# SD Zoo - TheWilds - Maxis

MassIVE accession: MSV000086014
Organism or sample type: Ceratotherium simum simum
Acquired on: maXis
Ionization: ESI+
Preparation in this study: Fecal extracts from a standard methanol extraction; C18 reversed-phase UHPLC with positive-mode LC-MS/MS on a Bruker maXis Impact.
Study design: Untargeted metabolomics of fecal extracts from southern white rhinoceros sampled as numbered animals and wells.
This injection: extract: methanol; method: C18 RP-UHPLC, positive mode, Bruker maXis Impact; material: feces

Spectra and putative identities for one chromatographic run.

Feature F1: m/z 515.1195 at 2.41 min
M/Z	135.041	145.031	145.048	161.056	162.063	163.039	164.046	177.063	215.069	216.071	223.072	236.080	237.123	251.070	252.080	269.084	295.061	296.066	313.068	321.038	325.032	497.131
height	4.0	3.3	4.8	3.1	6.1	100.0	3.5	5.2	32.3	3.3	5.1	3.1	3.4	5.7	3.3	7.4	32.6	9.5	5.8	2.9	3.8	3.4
ann	-	-	-	-	-	C9H7O3+	-	-	-	-	-	-	-	-	-	-	C17H11O5+	-	-	-	-	-
Result: Ion formula C25H23O12+; adduct and structure open. Confidence 0.93.

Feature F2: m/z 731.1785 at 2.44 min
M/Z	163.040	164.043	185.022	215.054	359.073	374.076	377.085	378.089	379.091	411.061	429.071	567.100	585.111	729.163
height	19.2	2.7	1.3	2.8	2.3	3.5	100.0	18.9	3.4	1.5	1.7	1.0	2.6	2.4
ann	C9H7O3+	-	-	-	-	-	C16H18NaO9+	-	-	-	-	-	-	-
Result: Ion formula C32H36NaO18+; adduct and structure open. Likely class: Organooxygen compounds. Confidence 1.00.

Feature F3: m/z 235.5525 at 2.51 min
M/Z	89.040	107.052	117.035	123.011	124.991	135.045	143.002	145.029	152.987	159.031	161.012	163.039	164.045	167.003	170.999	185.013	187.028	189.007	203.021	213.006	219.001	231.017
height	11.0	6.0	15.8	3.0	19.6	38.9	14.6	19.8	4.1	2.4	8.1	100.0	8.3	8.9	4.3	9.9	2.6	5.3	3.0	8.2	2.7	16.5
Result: Not annotated.

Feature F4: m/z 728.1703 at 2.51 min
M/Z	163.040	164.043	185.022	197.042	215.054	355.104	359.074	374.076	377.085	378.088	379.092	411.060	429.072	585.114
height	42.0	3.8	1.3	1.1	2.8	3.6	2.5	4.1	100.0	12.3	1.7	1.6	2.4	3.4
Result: No confident match or formula.

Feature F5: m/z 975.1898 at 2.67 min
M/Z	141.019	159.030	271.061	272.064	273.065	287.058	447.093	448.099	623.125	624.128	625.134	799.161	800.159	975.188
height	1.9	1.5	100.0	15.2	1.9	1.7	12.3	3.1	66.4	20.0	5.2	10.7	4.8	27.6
ann	-	-	C15H11O5+	-	-	-	-	-	C27H27O17+	-	-	C33H35O23+ (C6H8O6 lost)	-	C39H43O29+ (precursor)
Result: C39H43O29+; most likely C39H42O29 as [M+H]+. No structure assigned. Likely class: Flavonoids. Confidence 0.92.

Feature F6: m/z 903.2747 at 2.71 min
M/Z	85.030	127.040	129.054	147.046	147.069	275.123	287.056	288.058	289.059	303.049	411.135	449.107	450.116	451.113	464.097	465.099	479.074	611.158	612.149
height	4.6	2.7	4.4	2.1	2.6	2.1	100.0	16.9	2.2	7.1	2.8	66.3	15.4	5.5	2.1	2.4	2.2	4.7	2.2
ann	-	-	-	-	-	-	C15H11O6+	-	-	-	-	-	-	-	-	-	-	-	-
Result: C39H50O24, [M+H]+, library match (level 2). SMILES CC1OC(OCC2OC(Oc3c(-c4ccc(O)cc4)oc4cc(OC5OC(CO)C(O)C(O)C5OC5OC(C)C(O)C(O)C5O)cc(O)c4c3=O)C(O)C(O)C2O)C(O)C(O)C1O Regioisomers cannot be ruled out by MS2.

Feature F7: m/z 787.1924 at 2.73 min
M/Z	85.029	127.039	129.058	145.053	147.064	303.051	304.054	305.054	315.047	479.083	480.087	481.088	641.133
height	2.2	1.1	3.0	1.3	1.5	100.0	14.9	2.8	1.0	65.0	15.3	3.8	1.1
ann	-	C6H7O3+	-	-	-	C15H11O7+	-	-	-	C21H19O13+	-	-	-
Result: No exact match. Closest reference: quercetin-3-O-glc-1-3-rham-1-6-glucoside, CC1OC(OCC2OC(Oc3c(-c4ccc(O)c(O)c4)oc4cc(O)cc(O)c4c3=O)C(O)C(O)C2O)C(O)C(OC2OC(CO)C(O)C(O)C2O)C1O ([M+H]+ 773.2135), shifted by +13.9793 (+O -H2). So [M+H]+ of C33H38O22. Probably CH2 oxidized to a carbonyl; the site is not known.

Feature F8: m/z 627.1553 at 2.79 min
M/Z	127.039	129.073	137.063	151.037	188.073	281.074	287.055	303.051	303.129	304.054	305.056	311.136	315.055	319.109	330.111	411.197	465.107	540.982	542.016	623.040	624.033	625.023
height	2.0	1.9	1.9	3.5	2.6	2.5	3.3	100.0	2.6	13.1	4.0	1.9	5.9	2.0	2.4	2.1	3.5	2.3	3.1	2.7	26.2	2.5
ann	-	-	-	-	-	-	-	C15H11O7+	-	-	-	-	-	-	-	-	-	-	-	-	-	-
Result: Ion formula C27H31O17+; adduct and structure open. Likely class: Flavonoids. Confidence 0.99.
Ranked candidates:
- 0.18 Delphinidin 3,5-diglucoside, OCC1OC(Oc2cc3c(OC4OC(CO)C(O)C(O)C4O)cc(O)cc3[o+]c2-c2cc(O)c(O)c(O)c2)C(O)C(O)C1O as [M]+
- 0.08 q-Gal-glu, O=c1c(OC2OC(CO)C(O)C(O)C2O)c(-c2ccc(O)c(O)c2)oc2cc(OC3OC(CO)C(O)C(O)C3O)cc(O)c12 as [M+H]+
- 0.74 none of these
